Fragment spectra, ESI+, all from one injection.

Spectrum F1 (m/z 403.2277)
403.229 999 C18H36NaO8+ precursor
385.201 7
385.160 10
359.182 12
357.169 7
331.208 292 C15H32NaO6+ loss of C3H4O2
330.195 6
114.091 11
Annotation: C18H36NaO8+; most likely C18H36O8 as [M+Na]+. No structure assigned. Class: Carboxylic acids and derivatives. Estimated probability 0.97. RT 9.9 min.
Chance of each structure for C18H36O8 [M+Na]+: CCC(C)COCCOCCOCCOCCOCCOCCC(=O)O: 0.27; CCCCCOCCOCCOCCOCCOCCOCCC(=O)O: 0.22; CC(O)COC(C)COC(C)COC(C)COC(C)COCCC(=O)O: 0.05; not listed: 0.46

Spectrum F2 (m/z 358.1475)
340.194 28
340.157 32
323.149 23
323.111 32
312.164 22
283.081 752 C13H15O7+ loss of C3H9NO
277.143 21
251.091 645 C13H15O5+
225.076 65 C11H13O5+
207.065 999 C11H11O4+
193.049 244 C10H9O4+
163.039 375 C9H7O3+
149.023 70 C8H5O3+
117.054 532 C5H9O3+
59.049 23
Annotation: C16H24NO8+; most likely C16H20O8 as [M+NH4]+. No structure assigned. Class: Benzene and substituted derivatives. Estimated probability 0.96. RT 10.0 min.

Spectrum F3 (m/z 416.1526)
398.274 92
398.196 200
398.158 122
372.290 75
352.196 111
310.138 200
309.096 199 C15H17O7+
269.065 999 C12H13O7+
236.086 100
217.084 68 C13H13O3+
217.062 273
207.064 147 C11H11O4+
200.127 391 C10H18NO3+
194.052 297
193.049 696 C10H9O4+
179.106 93 C11H15O2+
149.023 595 C8H5O3+
143.025 440
133.100 70 C10H13+
131.070 116 C6H11O3+
129.046 131
125.096 384 C8H13O+
114.055 71
107.085 70 C8H11+
103.039 233 C4H7O3+
93.069 261 C7H9+
91.035 71
59.049 67 C3H7O+
Annotation: Ion formula C18H26NO10+; adduct and structure open. Estimated probability 0.96. RT 10.0 min.

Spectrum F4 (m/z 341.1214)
323.251 87
323.202 66
323.169 139
322.249 95
313.181 64
313.143 65
305.140 68
299.130 84
295.173 134
295.130 103
283.080 239 C13H15O7+ loss of C3H6O
281.153 85
281.116 82
273.113 73
269.153 66
267.138 91
263.128 72 C15H19O4+ loss of CH2O4
251.090 357 C13H15O5+ loss of C3H6O3
245.117 90 C15H17O3+ loss of CH4O5
231.101 76 C14H15O3+
225.127 68
225.075 91 C11H13O5+
207.064 999 C11H11O4+
203.107 77
193.049 317 C10H9O4+
163.038 479 C9H7O3+
149.023 306 C8H5O3+
117.054 405 C5H9O3+
Annotation: Ion formula C16H21O8+; adduct and structure open. Another ion of the same compound would help confirm this. Estimated probability 0.93. RT 10.0 min.

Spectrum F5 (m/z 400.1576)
354.206 75
309.096 123 C15H17O7+ loss of C3H9NO2
284.082 40
283.078 204
281.100 60 C14H17O6+
269.065 132 C12H13O7+
255.083 82
255.047 25
206.153 98 C13H20NO+
193.049 29
185.078 30
149.023 45 C8H5O3+
115.075 999 C6H11O2+
97.064 162 C6H9O+
75.044 27
69.070 24
Annotation: C18H26NO9+; most likely C18H22O9 as [M+NH4]+. No structure assigned. Estimated probability 0.94. RT 10.1 min.

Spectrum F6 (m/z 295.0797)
295.080 999 C14H15O7+ precursor
277.141 15
269.065 59 C12H13O7+ loss of C2H2
255.086 27
249.145 9
237.075 49 C12H13O5+ loss of C2H2O2
235.131 15
231.138 7
217.121 6
193.049 161 C10H9O4+
189.054 25 C11H9O3+
149.023 133 C8H5O3+
Annotation: Formula only (level 4): ion C14H15O7+; adduct uncertain. RT 10.2 min.

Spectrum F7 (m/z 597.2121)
597.214 999 C26H38NaO14+ precursor
509.161 11
499.401 6
491.157 16
481.130 84 C20H26NaO12+
464.164 6
463.162 70
435.124 24 C19H24NaO10+
431.187 12 C18H32NaO10+
419.167 31 C20H28NaO8+
394.154 12
393.151 284 C18H26NaO8+
393.113 20 C17H22NaO9+
375.140 32 C18H24NaO7+
365.120 11
343.135 55 C14H24NaO8+
333.114 98 C12H22NaO9+
285.092 11
277.066 8
245.062 208 C8H14NaO7+
227.051 13 C8H12NaO6+
199.057 34 C7H12NaO5+
193.048 9
Annotation: C26H38NaO14+; most likely C26H38O14 as [M+Na]+. No structure assigned. Estimated probability 0.96. RT 10.2 min.

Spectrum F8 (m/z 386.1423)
323.112 47 C16H19O7+ loss of CH5NO2
322.201 177
293.101 44 C15H17O6+ loss of C2H7NO3
269.065 999 C12H13O7+
267.086 197 C13H15O6+
249.075 290 C13H13O5+
203.070 31
193.049 105 C10H9O4+
149.023 210 C8H5O3+
103.039 47 C4H7O3+
Annotation: Best ion formula, uncertain: C17H24NO9+. Class: Benzene and substituted derivatives. Estimated probability 0.77. RT 10.5 min.

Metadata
Source given for the study: environmental samples
MS platform: LTQ Orbitrap Elite
Preparation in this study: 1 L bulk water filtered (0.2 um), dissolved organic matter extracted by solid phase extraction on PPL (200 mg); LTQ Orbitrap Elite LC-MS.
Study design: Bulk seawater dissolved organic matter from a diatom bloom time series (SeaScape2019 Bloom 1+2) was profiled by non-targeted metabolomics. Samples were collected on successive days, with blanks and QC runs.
Extract: solid phase extraction, PPL 200 mg
Material: bulk seawater dissolved organic matter
Study: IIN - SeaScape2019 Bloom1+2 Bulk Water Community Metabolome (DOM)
